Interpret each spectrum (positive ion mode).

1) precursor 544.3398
86.0982: 6
104.1079: 27 C5H14NO+
124.9999: 6 C2H6O4P+
184.0729: 100
185.0755: 6
483.2486: 4
544.3400: 18 C28H51NO7P+ precursor
ID: Lipid: LPC 20:4 (C28H50NO7P, [M+H]+). The chain is known only by its carbons and double bonds. It comes off at 6.2 min.

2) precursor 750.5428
184.0731: 100
203.1793: 11 C15H23+
361.2733: 88 C23H37O3+
362.2800: 27 C19H41NO3P+
385.2712: 29 C18H42O6P+
387.2893: 11 C25H39O3+
390.2761: 13 C20H41NO4P+
609.5274: 23 C41H69O3+
610.5303: 14 C37H73NO3P+
747.5142: 14
ID: Composition C43H77NO7P+; not identified further. Likely class: Glycerophospholipids. It comes off at 7.6 min.

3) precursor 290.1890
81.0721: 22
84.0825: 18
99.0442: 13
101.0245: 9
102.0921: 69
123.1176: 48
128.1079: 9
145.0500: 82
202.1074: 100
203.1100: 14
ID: Unknown. It comes off at 2.9 min.

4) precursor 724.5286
184.0729: 49
279.2686: 21 C19H35O+
361.2741: 100 C23H37O3+
362.2782: 26
364.2607: 22 C18H39NO4P+
542.4888: 49
543.4907: 15
583.5068: 11 C39H67O3+
666.4821: 37 C38H69NO6P+ (C3H6O lost)
667.4845: 16
ID: Composition C41H75NO7P+; not identified further. Likely class: Glycerophospholipids. It comes off at 6.8 min.

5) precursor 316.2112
81.0706: 11 C6H9+
84.0817: 10 C5H10N+
102.0919: 100 C5H12NO+
115.0401: 12 C5H7O3+
123.1169: 35 C9H15+
128.1075: 10 C7H14NO+
316.2102: 13 C16H30NO5+ precursor
ID: Likely formula C16H29NO5 ([M+H]+, ion C16H30NO5+). Likely class: Fatty Acyls. It comes off at 2.3 min.
Ranked candidates for C16H29NO5 [M+H]+: COC(=O)CCC(=O)OCCN1C(C)(C)CC(O)CC1(C)C, p=0.11 | CC1(C)CC(OC(=O)CCCC(=O)O)CC(C)(C)N1CCO (in silico), p=0.03 | COC(=O)CCC(=O)OC1CC(C)(C)N(CCO)C(C)(C)C1 (in silico), p=0.03 | something else, p=0.83

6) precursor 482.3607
86.0984: 14
104.1077: 80 C5H14NO+
125.0000: 35 C2H6O4P+
181.0258: 20
184.0729: 100
185.0750: 6
240.0986: 17
339.2892: 22
480.3458: 52
482.3592: 31 C24H53NO6P+ precursor
ID: Level 3: C24H52NO6P | [M+H]+ | LPC O-16:0 or isomer. Branching and the place of the chain on the backbone are not determined. (ether lysophosphatidylcholine). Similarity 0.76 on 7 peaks. It comes off at 6.6 min.

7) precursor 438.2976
155.0098: 7 C3H8O5P+
266.2840: 100 C18H36N+
267.2871: 22
284.2944: 22 C18H38NO+
285.2956: 4
364.2606: 7 C18H39NO4P+ (C3H6O2 lost)
420.2884: 5 C21H43NO5P+ (H2O lost)
438.2975: 10 C21H45NO6P+ precursor
ID: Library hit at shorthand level: LPE O-16:1 | C21H44NO6P | [M+H]+. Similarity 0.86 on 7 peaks. It comes off at 6.5 min.

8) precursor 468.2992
114.0914: 6 C6H12NO+
132.1022: 85 C6H14NO2+
133.1049: 6
150.1125: 60 C6H16NO3+
212.0585: 77 C6H14NO5S+
230.0685: 100 C6H16NO6S+
231.0715: 10
283.2628: 68 C18H35O2+
284.2682: 13
388.3430: 10 C22H46NO4+ (SO3 lost)
ID: Likely formula C22H45NO7S ([M+H]+, ion C22H46NO7S+). It comes off at 6.9 min.
Ranked candidates for C22H45NO7S [M+H]+: CCCCCCCCCCCCCCCC(=O)OCCN(CCO)CCOS(=O)(=O)O (in silico), p=0.22 | something else, p=0.78

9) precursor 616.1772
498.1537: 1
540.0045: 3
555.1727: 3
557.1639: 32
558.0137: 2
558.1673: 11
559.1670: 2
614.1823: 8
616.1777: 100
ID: No annotation. It comes off at 5.8 min.

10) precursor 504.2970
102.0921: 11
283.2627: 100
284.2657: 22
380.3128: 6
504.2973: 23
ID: Not annotated. It comes off at 6.9 min.

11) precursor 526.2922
91.0538: 9 C7H7+
93.0710: 9 C7H9+
117.0691: 9 C9H9+
120.9662: 9
131.0851: 10 C10H11+
164.0068: 7
361.2716: 10 C23H37O3+
385.2740: 100 C25H37O3+
386.2767: 29
481.2301: 11
ID: Composition C27H45NO7P+; not identified further. It comes off at 6.1 min.

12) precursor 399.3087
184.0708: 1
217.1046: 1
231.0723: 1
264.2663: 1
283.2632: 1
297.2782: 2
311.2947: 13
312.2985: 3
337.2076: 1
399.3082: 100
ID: No annotation. It comes off at 7.6 min.

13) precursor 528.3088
155.0089: 23
173.0211: 15 C3H10O6P+
184.0719: 30
339.2885: 29 C21H39O3+
340.2911: 100
341.2938: 26
356.2931: 15
387.2885: 53 C25H39O3+
388.2934: 14
475.2114: 17
ID: Composition C27H47NO7P+; not identified further. Likely class: Glycerophospholipids. It comes off at 6.5 min.

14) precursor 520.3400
86.0983: 4
104.1078: 24 C5H14NO+
124.9998: 6 C2H6O4P+
184.0728: 100
185.0760: 6
502.3300: 4 C26H49NO6P+ (H2O lost)
520.3408: 20 C26H51NO7P+ precursor
ID: LPC 18:2, C26H50NO7P, [M+H]+; lysophosphatidylcholine by its class-specific fragments. It comes off at 6.2 min.

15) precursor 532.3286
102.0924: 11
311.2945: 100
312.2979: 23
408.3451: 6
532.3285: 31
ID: Not annotated. It comes off at 7.5 min.

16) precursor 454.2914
95.0872: 6
239.2338: 5
255.2307: 60 C16H31O2+
256.2346: 9
257.2460: 8 C16H33O2+
280.2636: 7 C18H34NO+
282.2760: 5
311.2571: 16 C19H35O3+
313.2732: 100 C19H37O3+
314.2774: 20
ID: Lipid: LPE 16:0 (C21H44NO7P, [M+H]+). It comes off at 6.3 min.

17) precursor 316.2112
81.0722: 12
84.0814: 8 C5H10N+
102.0922: 100 C5H12NO+
103.0932: 4
115.0395: 10 C5H7O3+
123.1163: 36 C9H15+
128.1077: 8 C7H14NO+
149.0603: 12 C9H9O2+
316.2102: 15 C16H30NO5+ precursor
ID: Likely formula C16H29NO5 ([M+H]+, ion C16H30NO5+). Likely class: Fatty Acyls. It comes off at 2.3 min.
Ranked candidates for C16H29NO5 [M+H]+: COC(=O)CCC(=O)OCCN1C(C)(C)CC(O)CC1(C)C, p=0.11 | CC1(C)CC(OC(=O)CCCC(=O)O)CC(C)(C)N1CCO (in silico), p=0.03 | COC(=O)CCC(=O)OC1CC(C)(C)N(CCO)C(C)(C)C1 (in silico), p=0.03 | something else, p=0.83

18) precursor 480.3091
184.0751: 5
283.2594: 7
284.2663: 6
308.2937: 16 C20H38NO+
339.2892: 100 C21H39O3+
340.2931: 26
ID: Lipid: LPE 18:1 (C23H46NO7P, [M+H]+). It comes off at 6.5 min.

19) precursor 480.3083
109.1021: 7 C8H13+
149.1355: 5
184.0720: 11
265.2498: 7
282.2782: 6 C18H36NO+
284.2654: 6
308.2906: 5
339.2898: 100 C21H39O3+
340.2936: 27
341.2980: 6
ID: Composition C23H47NO7P+; not identified further. Likely class: Glycerophospholipids. It comes off at 6.5 min.

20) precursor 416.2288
81.0718: 7
115.0391: 10 C5H7O3+
123.1175: 29 C9H15+
145.0487: 25 C6H9O4+
159.0639: 23
202.1068: 100 C9H16NO4+
203.1094: 15
216.1221: 73 C10H18NO4+
217.1273: 8
416.2263: 17 C20H34NO8+ precursor
ID: Likely formula C20H33NO8 ([M+H]+, ion C20H34NO8+). It comes off at 2.9 min.

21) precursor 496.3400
86.0981: 5
104.1078: 22 C5H14NO+
125.0000: 6 C2H6O4P+
184.0729: 100
185.0761: 7
313.2736: 5 C19H37O3+
496.3405: 18 C24H51NO7P+ precursor
ID: Level 3: LPC 16:0 | C24H50NO7P | [M+H]+. It comes off at 6.4 min.

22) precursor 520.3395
86.0980: 4 C5H12N+
104.1075: 21 C5H14NO+
124.9988: 5 C2H6O4P+
184.0729: 100
185.0769: 6
520.3406: 16 C26H51NO7P+ precursor
ID: Level 3: LPC 18:2 | C26H50NO7P | [M+H]+. It comes off at 6.2 min.

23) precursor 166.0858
79.0564: 7
84.9612: 16
91.0547: 6 C7H7+ benzyl/tropylium
93.0699: 8 C7H9+ (*Cc1ccccc1)
95.0508: 10
103.0552: 80 C8H7+ (CH5NO2 lost)
104.0583: 5
105.0446: 12
120.0807: 100 C8H10N+ phenylalanine immonium
121.0855: 13
ID: C9H11NO2, seen as [M+H]+. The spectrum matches Phenylalanine, NC(Cc1ccccc1)C(=O)O (MSI level 2). Class: Organic acids and derivatives / Carboxylic acids and derivatives. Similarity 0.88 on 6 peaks. It comes off at 0.4 min.

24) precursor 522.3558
86.0981: 5
104.1078: 23 C5H14NO+
124.9999: 5 C2H6O4P+
184.0730: 100
185.0759: 6
339.2886: 5 C21H39O3+
504.3452: 4 C26H51NO6P+ (H2O lost)
522.3560: 21 C26H53NO7P+ precursor
ID: LPC 18:1, C26H52NO7P, [M+H]+; lysophosphatidylcholine by its class-specific fragments. It comes off at 6.6 min.

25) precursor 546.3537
86.0984: 5
104.1077: 38 C5H14NO+
146.9818: 17 C2H5NaO4P+
341.3049: 17 C21H41O3+
487.2801: 100 C23H45NaO7P+ (C3H9N lost)
488.2831: 27
489.2855: 4
546.3537: 19
ID: LPC 18:0, C26H54NO7P, [M+Na]+ (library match). Compound class: lysophosphatidylcholine. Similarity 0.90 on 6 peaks. It comes off at 7.0 min.

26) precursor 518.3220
86.0982: 5
104.1078: 35 C5H14NO+
146.9816: 17 C2H5NaO4P+
313.2733: 20 C19H37O3+
314.2774: 4
459.2484: 100 C21H41NaO7P+ (C3H9N lost)
460.2523: 26
518.3224: 15
ID: [M+Na]+ of C24H50NO7P. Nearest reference: LPC 16:0; the fit is partial. Class: lysophosphatidylcholine. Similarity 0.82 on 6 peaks. It comes off at 6.4 min.

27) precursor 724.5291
184.0730: 31
279.2667: 17 C19H35O+
361.2733: 100 C23H37O3+
362.2771: 27
364.2617: 23
542.4916: 34
543.4932: 11
583.5096: 11 C39H67O3+
666.4819: 39 C38H69NO6P+ (C3H6O lost)
667.4874: 14
ID: Composition C41H75NO7P+; not identified further. It comes off at 7.2 min.

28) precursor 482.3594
86.0977: 17 C5H12N+
104.1079: 77 C5H14NO+
125.0002: 42 C2H6O4P+
181.0267: 12
184.0726: 100
240.0989: 14
339.2891: 57
340.2943: 13
480.3441: 47
482.3599: 39 C24H53NO6P+ precursor
ID: [M+H]+ of C24H52NO6P. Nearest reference: LPC O-16:0; the fit is partial. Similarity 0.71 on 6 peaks. It comes off at 6.6 min.

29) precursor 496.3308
132.1021: 78 C6H14NO2+
133.1049: 6
150.1124: 57 C6H16NO3+
212.0583: 82 C6H14NO5S+
213.0597: 7
230.0689: 100 C6H16NO6S+
231.0711: 9
311.2946: 57 C20H39O2+
312.2972: 14
416.3744: 10 C24H50NO4+ (SO3 lost)
ID: Likely formula C24H49NO7S ([M+H]+, ion C24H50NO7S+). It comes off at 7.5 min.
Ranked candidates for C24H49NO7S [M+H]+: CCCCCCCCCCCCCCCCCC(=O)OCCN(CCO)CCOS(=O)(=O)O (in silico), p=0.21 | something else, p=0.79

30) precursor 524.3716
86.0981: 4
104.1078: 24 C5H14NO+
125.0001: 6 C2H6O4P+
184.0729: 100
185.0761: 6
341.3051: 5 C21H41O3+
506.3611: 5 C26H53NO6P+ (H2O lost)
524.3719: 23 C26H55NO7P+ precursor
ID: Level 3: LPC 18:0 | C26H54NO7P | [M+H]+. It comes off at 7.0 min.

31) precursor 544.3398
86.0984: 4
104.1077: 23 C5H14NO+
124.9998: 6 C2H6O4P+
184.0727: 100
185.0758: 8
483.2490: 7
544.3405: 17 C28H51NO7P+ precursor
ID: Fragments are those of a lysophosphatidylcholine. Mass fits LPC 20:4, C28H50NO7P, as [M+H]+. It comes off at 6.3 min.

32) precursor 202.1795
81.0718: 5
84.0826: 15
85.0303: 10
85.0670: 15
102.0923: 100 C5H12NO+
103.0943: 4
123.1171: 10 C9H15+ (C2H9NO2 lost)
202.1794: 44 C11H24NO2+ precursor
ID: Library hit: 4-Hydroxy-1-(2-hydroxyethyl)-2,2,6,6-tetramethylpiperidine; C11H23NO2; [M+H]+; CC1(C)CC(O)CC(C)(C)N1CCO. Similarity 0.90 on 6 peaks. It comes off at 0.3 min.

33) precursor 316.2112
81.0728: 15
84.0824: 5
102.0923: 100 C5H12NO+
103.0959: 5
115.0388: 9 C5H7O3+
123.1172: 38 C9H15+
128.1084: 8 C7H14NO+
149.0609: 6 C9H9O2+
316.2105: 20 C16H30NO5+ precursor
ID: Likely formula C16H29NO5 ([M+H]+, ion C16H30NO5+). Likely class: Fatty Acyls. It comes off at 2.2 min.
Ranked candidates for C16H29NO5 [M+H]+: COC(=O)CCC(=O)OCCN1C(C)(C)CC(O)CC1(C)C, p=0.11 | CC1(C)CC(OC(=O)CCCC(=O)O)CC(C)(C)N1CCO (in silico), p=0.03 | COC(=O)CCC(=O)OC1CC(C)(C)N(CCO)C(C)(C)C1 (in silico), p=0.03 | something else, p=0.83

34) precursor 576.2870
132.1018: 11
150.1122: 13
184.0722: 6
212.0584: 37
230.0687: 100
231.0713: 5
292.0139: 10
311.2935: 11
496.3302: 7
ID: Not annotated. It comes off at 7.4 min.

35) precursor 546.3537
86.0978: 6 C5H12N+
104.1078: 33 C5H14NO+
146.9816: 19 C2H5NaO4P+
184.0733: 5
341.3049: 17 C21H41O3+
342.3061: 5
487.2794: 100 C23H45NaO7P+ (C3H9N lost)
488.2831: 26
489.2859: 5
546.3541: 19 C26H54NNaO7P+ precursor
ID: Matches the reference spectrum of LPC 18:0: C26H54NO7P, ion [M+Na]+. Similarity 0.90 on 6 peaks. It comes off at 7.1 min.

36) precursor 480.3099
86.0983: 15
104.1077: 78 C5H14NO+
124.9995: 38 C2H6O4P+
181.0259: 14 C5H10O5P+
184.0726: 100
283.2628: 42 C18H35O2+
284.2657: 12
308.2942: 15 C20H38NO+
339.2880: 65 C21H39O3+
340.2928: 19
ID: Composition C23H47NO7P+; not identified further. It comes off at 6.6 min.

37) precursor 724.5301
146.9816: 12
184.0725: 26
279.2687: 15 C19H35O+
361.2741: 100 C23H37O3+
362.2774: 27
364.2612: 23
542.4913: 38
543.4962: 13
583.5110: 12 C39H67O3+
666.4852: 38 C38H69NO6P+ (C3H6O lost)
ID: Composition C41H75NO7P+; not identified further. Likely class: Glycerophospholipids. It comes off at 7.8 min.

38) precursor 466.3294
155.0117: 7 C3H8O5P+
294.3146: 100 C20H40N+
295.3187: 22
312.3259: 23 C20H42NO+
313.3309: 5
392.2948: 6 C20H43NO4P+ (C3H6O2 lost)
448.3198: 6 C23H47NO5P+ (H2O lost)
466.3295: 10 C23H49NO6P+ precursor
ID: Likely formula C23H48NO6P ([M+H]+, ion C23H49NO6P+). It comes off at 7.2 min.
Ranked candidates for C23H48NO6P [M+H]+: CCCCCCCCC=CCCCCCCCCNCCOP(=O)(O)OCC(O)CO (in silico), p=0.09 | something else, p=0.91

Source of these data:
Sample origin: Mus musculus
Mass spectrometer: impact
Preparation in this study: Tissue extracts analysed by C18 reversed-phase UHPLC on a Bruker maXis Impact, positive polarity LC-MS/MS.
Method: C18 RP-UHPLC positive maXis Impact
Material: uterus
Tags: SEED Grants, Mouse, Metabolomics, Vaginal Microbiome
